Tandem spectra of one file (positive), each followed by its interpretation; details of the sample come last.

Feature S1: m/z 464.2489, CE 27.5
57.0343 14 C3H5O+
69.0341 16 C4H5O+
73.0291 18 C3H5O2+
79.0548 23 C6H7+
85.0289 42 C4H5O2+
91.0546 12 C7H7+
93.0703 100 C7H9+
97.0288 18 C5H5O2+
107.0858 26 C8H11+
115.0389 8 C5H7O3+
127.0391 7 C6H7O3+
133.0494 9 C5H9O4+
135.1166 26 C10H15+
145.0493 9 C6H9O4+
Assignment: [M+NH4]+ of C21H34O10; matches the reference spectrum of CC1(C)C2CC=C(COC3OC(COC4OCC(O)(CO)C4O)C(O)C(O)C3O)C1C2. Ambiguous: [(1S,5R)-6,6-Dimethylbicyclo[3.1.1]hept-2-en-2-yl]methyl 6-O-alpha-L-arabinopyranosyl-beta-D-glucopyranoside (CC1(C)C2CC=C(COC3OC(COC4OCC(O)C(O)C4O)C(O)C(O)C3O)C1C2) fits too.

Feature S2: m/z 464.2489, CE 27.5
55.0186 8 C3H3O+
57.0343 14 C3H5O+
69.0342 17 C4H5O+
73.0290 14 C3H5O2+
79.0548 24 C6H7+
85.0289 45 C4H5O2+
91.0546 14 C7H7+
93.0703 100 C7H9+
97.0287 17 C5H5O2+
107.0858 28 C8H11+
115.0391 9 C5H7O3+
133.0497 9 C5H9O4+
135.1168 24 C10H15+
145.0494 10 C6H9O4+
Assignment: [M+NH4]+ of C21H34O10; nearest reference O(CC1OC(OCC2=CCC3CC2C3(C)C)C(O)C(O)C1O)C1OCC(O)(CO)C1O, or a close isomer. Alternative with the same formula: [(1S,5R)-6,6-Dimethylbicyclo[3.1.1]hept-2-en-2-yl]methyl 6-O-alpha-L-arabinopyranosyl-beta-D-glucopyranoside (CC1(C)C2CC=C(COC3OC(COC4OCC(O)C(O)C4O)C(O)C(O)C3O)C1C2).

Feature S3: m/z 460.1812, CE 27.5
69.0342 44 C4H5O+
81.0340 45 C5H5O+
85.0289 100 C4H5O2+
87.0082 55 C3H3O3+
97.0287 43 C5H5O2+
99.0444 19 C5H7O2+
105.0185 21 C3H5O4+
109.0287 40 C6H5O2+
127.0390 57 C6H7O3+
145.0494 19 C6H9O4+
154.0623 50 C8H10O3+•
159.0287 21 C6H7O5+
163.0751 33 C10H11O2+
195.1013 78 C11H15O3+
Assignment: Ion C20H30NO11+, likely [M+NH4]+ of C20H26O11; structure open. Estimated probability 1.00.
Structure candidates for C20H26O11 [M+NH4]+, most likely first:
C=CCc1cc(OC)c(OC2OC(COC(=O)CC(=O)O)C(O)C(O)C2O)c(OC)c1 (in silico) (11%)
other (89%)

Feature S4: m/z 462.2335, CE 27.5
55.0187 8 C3H3O+
57.0343 15 C3H5O+
61.0292 6 C2H5O2+
69.0342 20 C4H5O+
73.0290 18 C3H5O2+
85.0289 49 C4H5O2+
97.0287 20 C5H5O2+
105.0702 100 C8H9+
115.0390 9 C5H7O3+
127.0390 8 C6H7O3+
131.0855 6 C10H11+
133.0495 7 C5H9O4+
133.1011 74 C10H13+
145.0497 9 C6H9O4+
Assignment: Ion C21H36NO10+, likely [M+NH4]+ of C21H32O10; structure open. Estimated probability 0.94.
Structure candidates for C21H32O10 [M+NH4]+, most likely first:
CC(C)c1ccc(COC2OC(COC3OCC(O)(CO)C3O)C(O)C(O)C2O)cc1 (in silico) (15%)
CC(C)c1ccc(COC2OC(COC3OCC(O)C(O)C3O)C(O)C(O)C2O)cc1 (11%)
other (74%)

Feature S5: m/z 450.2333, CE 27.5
81.0704 38 C6H9+
93.0703 33 C7H9+
105.0702 39 C8H9+
107.0857 35 C8H11+
109.0651 20 C7H9O+
119.0856 24 C9H11+
121.0649 19 C8H9O+
121.1012 22 C9H13+
123.1169 29 C9H15+
147.1167 100 C11H15+
165.1272 93 C11H17O+
229.1433 31 C12H21O4+
235.1323 19 C14H19O3+
253.1429 75 C14H21O4+ (loss of C6H15NO6)
Assignment: Ion C20H36NO10+, likely [M+NH4]+ of C20H32O10; structure open. Estimated probability 0.96.

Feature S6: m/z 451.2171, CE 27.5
71.0498 57 C4H7O+
81.0704 81 C6H9+
85.0290 52 C4H5O2+
93.0703 87 C7H9+
95.0495 54 C6H7O+
97.0652 48 C6H9O+
105.0702 63 C8H9+
107.0858 51 C8H11+
109.0651 46 C7H9O+
121.0649 100 C8H9O+
147.1167 79 C11H15+
217.1220 65 C14H17O2+
235.1326 79 C14H19O3+
253.1429 75 C14H21O4+ (loss of C6H14O7)
Assignment: Ion C20H35O11+, likely [M+H]+ of C20H34O11; structure open. Estimated probability 0.76.

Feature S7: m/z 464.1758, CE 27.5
55.0186 23 C3H3O+
57.0343 35 C3H5O+
61.0292 16 C2H5O2+
69.0342 43 C4H5O+
73.0290 57 C3H5O2+
81.0340 8 C5H5O+
85.0289 93 C4H5O2+
97.0287 56 C5H5O2+
115.0391 28 C5H7O3+
121.0284 100 C7H5O2+
127.0389 22 C6H7O3+
133.0494 32 C5H9O4+
145.0493 21 C6H9O4+
153.0544 92 C8H9O3+
Assignment: Putatively Gaultherin (C19H26O12, [M+NH4]+): COC(=O)c1ccccc1OC1OC(COC2OCC(O)C(O)C2O)C(O)C(O)C1O Stereochemistry is not determined.

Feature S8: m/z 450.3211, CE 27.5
67.0550 32 C5H7+
79.0549 38 C6H7+
81.0704 69 C6H9+
91.0546 58 C7H7+
93.0703 100 C7H9+
95.0495 27 C6H7O+
95.0857 34 C7H11+
105.0701 93 C8H9+
107.0858 59 C8H11+
119.0857 63 C9H11+
121.1011 36 C9H13+
133.1009 31 C10H13+
139.0754 28 C8H11O2+
145.1012 39 C11H13+
Assignment: Ion C26H44NO5+, likely [M+NH4]+ of C26H40O5; structure open. Estimated probability 0.93.

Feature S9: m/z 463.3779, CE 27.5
55.0550 21 C4H7+
57.0707 42 C4H9+
69.0705 29 C5H9+
71.0860 21 C5H11+
81.0704 19 C6H9+
83.0859 19 C6H11+
95.0860 12 C7H11+
109.0652 11 C7H9O+
123.0801 19 C8H11O+
125.0596 11 C7H9O2+
127.0755 24 C7H11O2+
139.0751 100 C8H11O2+
445.3695 49 C29H49O3+ (loss of H2O)
463.3787 57 C29H51O4+ (precursor)
Assignment: Composition C29H51O4+; not identified further. Estimated probability 0.98.
Structure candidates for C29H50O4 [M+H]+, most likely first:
CC1=C(C)C(=O)C2(CCC(C)(O)CCCC(C)CCCC(C)CCCC(C)C)OC2(C)C1=O (13%)
Alpha-Tocospiro A, CC(=O)C1(O)C(C)=C(C)C(=O)C12CCC(C)(CCCC(C)CCCC(C)CCCC(C)C)O2 (13%)
CC1=C(CCC(C)(O)CCCC(C)CCCC(C)CCCC(C)C)C(=O)C2(C)OC2(C)C1=O (10%)
CC1=C2CCC(C)(CCCC(C)CCCC(C)CCCC(C)C)OC23OC3(C)C(C)(O)C1=O (8%)
CC1=C(C)C(=O)C2(C)OC(C)(CCCC(C)CCCC(C)CCCC(C)C)CCC2(O)C1=O (7%)
other (49%)

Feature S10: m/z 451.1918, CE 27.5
57.0343 24 C3H5O+
69.0341 24 C4H5O+
73.0290 32 C3H5O2+
85.0289 88 C4H5O2+
97.0287 38 C5H5O2+
127.0389 17 C6H7O3+
140.0704 55 C7H10NO2+
145.0494 19 C6H9O4+
152.0706 16 C8H10NO2+
164.0704 25 C9H10NO2+
178.0859 20 C10H12NO2+
182.0809 100 C9H12NO3+
206.0810 46 C11H12NO3+
302.1228 26
Assignment: Ion C18H31N2O11+, likely [M+NH4]+ of C18H27NO11; structure open. Estimated probability 0.94.

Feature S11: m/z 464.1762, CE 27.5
57.0343 33 C3H5O+
69.0342 67 C4H5O+
71.0498 29 C4H7O+
73.0290 20 C3H5O2+
85.0289 100 C4H5O2+
87.0445 36 C4H7O2+
97.0287 51 C5H5O2+
107.0494 17 C7H7O+
115.0391 45 C5H7O3+
129.0547 8
131.0491 17 C9H7O+
133.0493 34 C5H9O4+
145.0495 10 C6H9O4+
150.0757 9 C5H12NO4+
Assignment: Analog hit: osmanthuside H | OCC1(O)COC(OCC2OC(OCCc3ccc(O)cc3)C(O)C(O)C2O)C1O | [M+NH4]+ | delta +13.9793 | +O -H2. Formula C19H26O12, [M+NH4]+. Suggests CH2 oxidized to a carbonyl. The formula is firmer than the structure.

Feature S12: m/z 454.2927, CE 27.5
57.0707 45 C4H9+
67.0549 43 C5H7+
79.0548 54 C6H7+
81.0704 69 C6H9+
91.0546 59 C7H7+
93.0703 100 C7H9+
95.0857 41 C7H11+
105.0701 61 C8H9+
107.0859 78 C8H11+
109.1015 32 C8H13+
119.0856 34 C9H11+
133.1012 38 C10H13+
135.1169 37 C10H15+
313.2732 100 C19H37O3+ (loss of C2H8NO4P)
Assignment: Lipid: LPE 16:0 (C21H44NO7P, [M+H]+).

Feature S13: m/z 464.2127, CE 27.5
57.0344 16 C3H5O+
69.0341 5 C4H5O+
71.0498 84 C4H7O+
83.0496 9 C5H7O+
85.0290 100 C4H5O2+
93.0702 6
119.0856 5
121.0648 17 C8H9O+
129.0547 23 C6H9O3+
145.1008 5
147.0653 10 C6H11O4+
161.0595 25 C10H9O2+
179.0699 7 C10H11O3+
221.0801 6
Assignment: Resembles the [M+NH4]+ spectrum of Verbasoside (CC1OC(OC2C(O)C(CO)OC(OCCc3ccc(O)c(O)c3)C2O)C(O)C(O)C1O, m/z 480.2076); the precursor differs by -O. So [M+NH4]+ of C20H30O11. The link is tentative.

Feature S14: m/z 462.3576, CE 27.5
81.0704 17 C6H9+
91.0547 28 C7H7+
93.0702 73 C7H9+
105.0702 81 C8H9+
107.0858 27 C8H11+
119.0860 18 C9H11+
121.1011 34 C9H13+
131.0856 49 C10H11+
133.1010 100 C10H13+
135.0804 24 C9H11O+
147.1169 18 C11H15+
173.1323 69 C13H17+
191.1426 35 C13H19O+
209.1532 20 C13H21O2+
Assignment: Ion C28H48NO4+, likely [M+NH4]+ of C28H44O4; structure open. Estimated probability 0.91.

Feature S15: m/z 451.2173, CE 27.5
71.0498 56 C4H7O+
81.0704 81 C6H9+
93.0702 81 C7H9+
95.0859 56 C7H11+
97.0651 42 C6H9O+
105.0702 52 C8H9+
107.0857 43 C8H11+
109.0650 42 C7H9O+
121.0648 100 C8H9O+
147.1167 65 C11H15+
175.1117 38 C12H15O+
217.1222 75 C14H17O2+
235.1326 81 C14H19O3+
253.1429 69 C14H21O4+ (loss of C6H14O7)
Assignment: Ion C20H35O11+, likely [M+H]+ of C20H34O11; structure open. Estimated probability 0.76.

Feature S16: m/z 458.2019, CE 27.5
81.0337 1
103.0545 5 C8H7+
107.0493 2
120.0808 100 C8H10N+
131.0489 3
149.0595 2
155.0854 2
166.0861 27 C9H12NO2+
187.0754 1
Assignment: Ion formula probably C21H32NO10+. Estimated probability 0.87.

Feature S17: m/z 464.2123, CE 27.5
57.0343 15 C3H5O+
69.0341 6 C4H5O+
71.0498 76 C4H7O+
73.0291 4 C3H5O2+
75.0446 5 C3H7O2+
83.0496 8 C5H7O+
85.0289 100 C4H5O2+
97.0288 8 C5H5O2+
121.0649 7 C8H9O+
129.0545 24 C6H9O3+
145.0650 5 C10H9O+
147.0652 14 C6H11O4+
187.0754 7 C12H11O2+
205.0853 6 C12H13O3+
Assignment: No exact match. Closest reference: Verbasoside, CC1OC(OC2C(O)C(CO)OC(OCCc3ccc(O)c(O)c3)C2O)C(O)C(O)C1O ([M+NH4]+ 480.2076), shifted by -15.9949 (-O). Likely C20H30O11, observed as [M+NH4]+. Likely change: one oxygen fewer (a deoxy form). The formula is firmer than the structure.

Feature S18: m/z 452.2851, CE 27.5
71.0497 24 C4H7O+
81.0704 31 C6H9+
93.0702 36 C7H9+
95.0859 31 C7H11+
105.0702 28 C8H9+
107.0857 51 C8H11+
109.1014 30 C8H13+
119.0856 27 C9H11+
121.1012 23 C9H13+
145.1013 24 C11H13+
151.1117 100 C10H15O+
201.1634 24 C15H21+
219.1742 57 C15H23O+
237.1845 92 C15H25O2+
Assignment: Ion C21H42NO9+, likely [M+NH4]+ of C21H38O9; structure open. Estimated probability 0.95.

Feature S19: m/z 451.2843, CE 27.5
67.0550 7
79.0548 8
81.0704 17 C6H9+
91.0547 10 C7H7+
93.0704 10 C7H9+
95.0859 9 C7H11+
103.0545 44 C8H7+
105.0702 14 C8H9+
107.0858 13 C8H11+
119.0856 8 C9H11+
131.0491 100 C9H7O+
133.1012 8 C10H13+
143.0856 7
145.1012 8 C11H13+
Assignment: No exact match. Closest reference: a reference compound, CC(C)C1C(OC(=O)C=Cc2ccccc2)CC2(C)OC2CCC2(C)OC2C1O ([M+H-H2O]+ 383.2217), shifted by +68.0626 (+C5H8). Ion formula C29H39O4+. The formula is firmer than the structure.

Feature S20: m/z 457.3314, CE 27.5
67.0550 18 C5H7+
69.0707 19 C5H9+
81.0704 90 C6H9+
91.0546 23 C7H7+
93.0703 51 C7H9+
95.0859 39 C7H11+
105.0702 89 C8H9+
107.0858 41 C8H11+
109.1016 25 C8H13+
119.0857 100 C9H11+
121.1013 26 C9H13+
133.1012 33 C10H13+
147.1168 50 C11H15+
203.1794 70
Assignment: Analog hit: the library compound | CC(C(O)C=CC(C)(C)O)C1CCC2(C)C3C(=O)C=C4C(CCC(O)C4(C)C)C3(C)CCC12C | [M+H]+ | delta -16.0313 | -CH4. Ion C29H45O4+, neutral C29H44O4. The scaffold is a hypothesis.

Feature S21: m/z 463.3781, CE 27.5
55.0551 10 C4H7+
57.0707 32 C4H9+
69.0704 25 C5H9+
71.0860 29 C5H11+
81.0705 27 C6H9+
83.0861 22 C6H11+
95.0860 21 C7H11+
105.0701 10 C8H9+
125.0598 27 C7H9O2+
127.0752 27 C7H11O2+
139.0753 100 C8H11O2+
177.0908 17 C11H13O2+
445.3685 36 C29H49O3+ (loss of H2O)
463.3776 60 C29H51O4+ (precursor)
Assignment: Composition C29H51O4+; not identified further. Estimated probability 0.98.
Structure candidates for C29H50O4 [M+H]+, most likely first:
CC1=C(C)C(=O)C2(CCC(C)(O)CCCC(C)CCCC(C)CCCC(C)C)OC2(C)C1=O (13%)
Alpha-Tocospiro A, CC(=O)C1(O)C(C)=C(C)C(=O)C12CCC(C)(CCCC(C)CCCC(C)CCCC(C)C)O2 (13%)
CC1=C(CCC(C)(O)CCCC(C)CCCC(C)CCCC(C)C)C(=O)C2(C)OC2(C)C1=O (10%)
CC1=C2CCC(C)(CCCC(C)CCCC(C)CCCC(C)C)OC23OC3(C)C(C)(O)C1=O (8%)
CC1=C(C)C(=O)C2(C)OC(C)(CCCC(C)CCCC(C)CCCC(C)C)CCC2(O)C1=O (7%)
other (49%)

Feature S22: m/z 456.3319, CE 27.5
57.0707 29 C4H9+
67.0550 37 C5H7+
79.0547 33 C6H7+
81.0704 100 C6H9+
91.0546 43 C7H7+
93.0703 46 C7H9+
95.0859 60 C7H11+
105.0702 41 C8H9+
107.0858 50 C8H11+
109.1014 48 C8H13+
119.0856 28 C9H11+
133.1011 42 C10H13+
147.0805 26 C10H11O+
165.0906 30 C10H13O2+
Assignment: Ion C25H46NO6+, likely [M+NH4]+ of C25H42O6; structure open. Estimated probability 0.98.

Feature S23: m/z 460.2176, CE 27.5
69.0341 5 C4H5O+
85.0289 10 C4H5O2+
95.0859 5 C7H11+
97.0288 3
97.0650 4
105.0699 2
123.0804 100 C8H11O+
159.0804 3
165.0908 98 C10H13O2+
175.1116 3
199.1107 3
233.1160 3
263.1273 23 C15H19O4+ (loss of C6H15NO6)
281.1374 3
Assignment: Ion formula probably C21H34NO10+. Estimated probability 0.66.

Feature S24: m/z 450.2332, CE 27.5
81.0704 80 C6H9+
93.0702 93 C7H9+
95.0860 46 C7H11+
105.0701 62 C8H9+
107.0858 57 C8H11+
109.0651 46 C7H9O+
119.0855 45 C9H11+
121.0648 93 C8H9O+
147.1168 94 C11H15+
175.1115 42 C12H15O+
189.1275 40 C13H17O+
217.1223 81 C14H17O2+
235.1326 100 C14H19O3+
253.1430 83 C14H21O4+ (loss of C6H15NO6)
Assignment: Ion C20H36NO10+, likely [M+NH4]+ of C20H32O10; structure open. Estimated probability 0.96.

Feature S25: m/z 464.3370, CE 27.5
79.0548 41 C6H7+
81.0704 51 C6H9+
91.0546 63 C7H7+
93.0702 100 C7H9+
95.0859 46 C7H11+
105.0702 92 C8H9+
107.0857 67 C8H11+
109.0650 39 C7H9O+
119.0856 63 C9H11+
121.1012 67 C9H13+
135.1166 43 C10H15+
137.0597 73 C8H9O2+
147.1169 33 C11H15+
181.1220 51 C11H17O2+
Assignment: Ion C27H46NO5+, likely [M+NH4]+ of C27H42O5; structure open. Estimated probability 0.76.

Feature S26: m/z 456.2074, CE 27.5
57.0343 9 C3H5O+
69.0342 10 C4H5O+
73.0290 8 C3H5O2+
81.0704 30 C6H9+
85.0289 33 C4H5O2+
85.0653 20 C5H9O+
97.0287 13 C5H5O2+
99.0807 14 C6H11O+
109.0651 45 C7H9O+
127.0390 7 C6H7O3+
127.0753 61 C7H11O2+
145.0496 7 C6H9O4+
145.0858 100 C7H13O3+
307.1379 8
Assignment: Ion C18H34NO12+, likely [M+NH4]+ of C18H30O12; structure open. Estimated probability 0.99.

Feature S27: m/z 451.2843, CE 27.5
67.0550 7
79.0548 8
81.0704 17 C6H9+
91.0547 10 C7H7+
93.0704 10 C7H9+
95.0859 9 C7H11+
103.0545 44 C8H7+
105.0702 14 C8H9+
107.0858 13 C8H11+
119.0856 8 C9H11+
131.0491 100 C9H7O+
133.1012 8 C10H13+
143.0856 7
145.1012 8 C11H13+
Assignment: Level 3: related to the [M+H-H2O]+ ion of a known compound, CC(C)C1C(OC(=O)C=Cc2ccccc2)CC2(C)OC2CCC2(C)OC2C1O, with +C5H8 (+68.0626 Da). That gives C29H39O4+. The scaffold is a hypothesis.

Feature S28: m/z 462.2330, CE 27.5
147.1166 17 C11H15+
157.1009 12 C12H13+
159.1167 21 C12H15+
171.1166 7 C13H15+
175.1115 100 C12H15O+
187.1114 13 C13H15O+
201.1271 7 C14H17O+
205.1221 10 C13H17O2+
217.1220 9 C14H17O2+
219.1373 5 C14H19O2+
235.1325 18 C14H19O3+
247.1324 14 C15H19O3+
265.1431 9 C15H21O4+ (loss of C6H15NO6)
283.1533 47
Assignment: Ion C21H36NO10+, likely [M+NH4]+ of C21H32O10; structure open. Estimated probability 0.96.
Structure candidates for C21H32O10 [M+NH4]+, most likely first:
CC1C(=O)CC23CC(=O)OC2(CC(O)C3C)C1(C)COC1OC(CO)C(O)C(O)C1O (28%)
CC1C2(OC3OC(CO)C(O)C(O)C3O)CC34CC(=O)OC3(CC(O)C4C)C1(C)CO2 (22%)
other (50%)

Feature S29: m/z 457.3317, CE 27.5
81.0705 51 C6H9+
91.0546 31 C7H7+
93.0704 100 C7H9+
95.0860 52 C7H11+
105.0702 71 C8H9+
107.0859 73 C8H11+
119.0857 63 C9H11+
121.0649 28 C8H9O+
121.1012 58 C9H13+
133.1012 35 C10H13+
137.0960 33 C9H13O+
139.0753 29 C8H11O2+
145.1012 65 C11H13+
159.1172 33 C12H15+
Assignment: Composition C29H45O4+; not identified further. Estimated probability 0.99.

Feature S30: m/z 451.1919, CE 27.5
69.0340 17 C4H5O+
73.0290 27 C3H5O2+
85.0288 90 C4H5O2+
97.0286 43 C5H5O2+
136.0753 20 C8H10NO+
140.0703 61 C7H10NO2+
145.0493 17 C6H9O4+
152.0704 23 C8H10NO2+
163.0598 16 C6H11O5+
164.0703 29 C9H10NO2+
178.0857 23 C10H12NO2+
182.0808 100 C9H12NO3+
206.0810 52 C11H12NO3+
302.1226 20
Assignment: Ion C18H31N2O11+, likely [M+NH4]+ of C18H27NO11; structure open. Estimated probability 0.94.

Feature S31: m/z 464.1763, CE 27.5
57.0343 37 C3H5O+
59.0499 8 C3H7O+
69.0342 100 C4H5O+
79.0548 7 C6H7+
85.0289 68 C4H5O2+
87.0445 60 C4H7O2+
97.0287 70 C5H5O2+
105.0701 9 C8H9+
107.0495 6 C7H7O+
115.0391 72 C5H7O3+
121.0285 62 C7H5O2+
133.0495 60 C5H9O4+
153.0545 52 C8H9O3+
267.1225 18 C14H19O5+ (loss of C5H11NO7)
Assignment: Ion C19H30NO12+, likely [M+NH4]+ of C19H26O12; structure open. Estimated probability 0.97.
Structure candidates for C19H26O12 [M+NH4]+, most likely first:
COC(=O)c1ccccc1OC1OC(COC2OCC(O)(CO)C2O)C(O)C(O)C1O (42%)
COC(=O)c1ccc(OC2OC(CO)C(O)C(O)C2OC2OCC(O)(CO)C2O)cc1 (6%)
other (52%)

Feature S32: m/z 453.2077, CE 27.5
69.0342 14 C4H5O+
69.0706 23 C5H9+
71.0862 17 C5H11+
73.0290 12 C3H5O2+
85.0289 51 C4H5O2+
97.0288 27 C5H5O2+
114.0915 20 C6H12NO+
123.0441 43 C7H7O2+
139.0389 100 C7H7O3+
142.0862 86 C7H12NO2+
147.0439 13 C9H7O2+
184.0966 53 C9H14NO3+
208.0967 12 C11H14NO3+
304.1389 46 C13H22NO7+ (loss of C5H11NO4)
Assignment: Ion C18H33N2O11+, likely [M+NH4]+ of C18H29NO11; structure open. Estimated probability 0.96.

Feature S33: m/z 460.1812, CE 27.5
69.0342 46 C4H5O+
81.0340 49 C5H5O+
85.0289 100 C4H5O2+
87.0081 53 C3H3O3+
97.0287 40 C5H5O2+
99.0443 18 C5H7O2+
105.0186 24 C3H5O4+
107.0494 55 C7H7O+
109.0286 39 C6H5O2+
127.0389 49 C6H7O3+
159.0287 22 C6H7O5+
163.0751 52 C10H11O2+
167.0701 17 C9H11O3+
195.1014 82 C11H15O3+
Assignment: Ion C20H30NO11+, likely [M+NH4]+ of C20H26O11; structure open. Estimated probability 0.99.
Structure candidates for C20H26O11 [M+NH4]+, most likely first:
C=CCc1cc(OC)c(OC2OC(COC(=O)CC(=O)O)C(O)C(O)C2O)c(OC)c1 (in silico) (11%)
other (89%)

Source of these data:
Species named by the depositors: Illicium henryi
MS platform: Q Exactive
Title: Reference metabolome of Illicium henryi, several tissues, redundant spectra removed
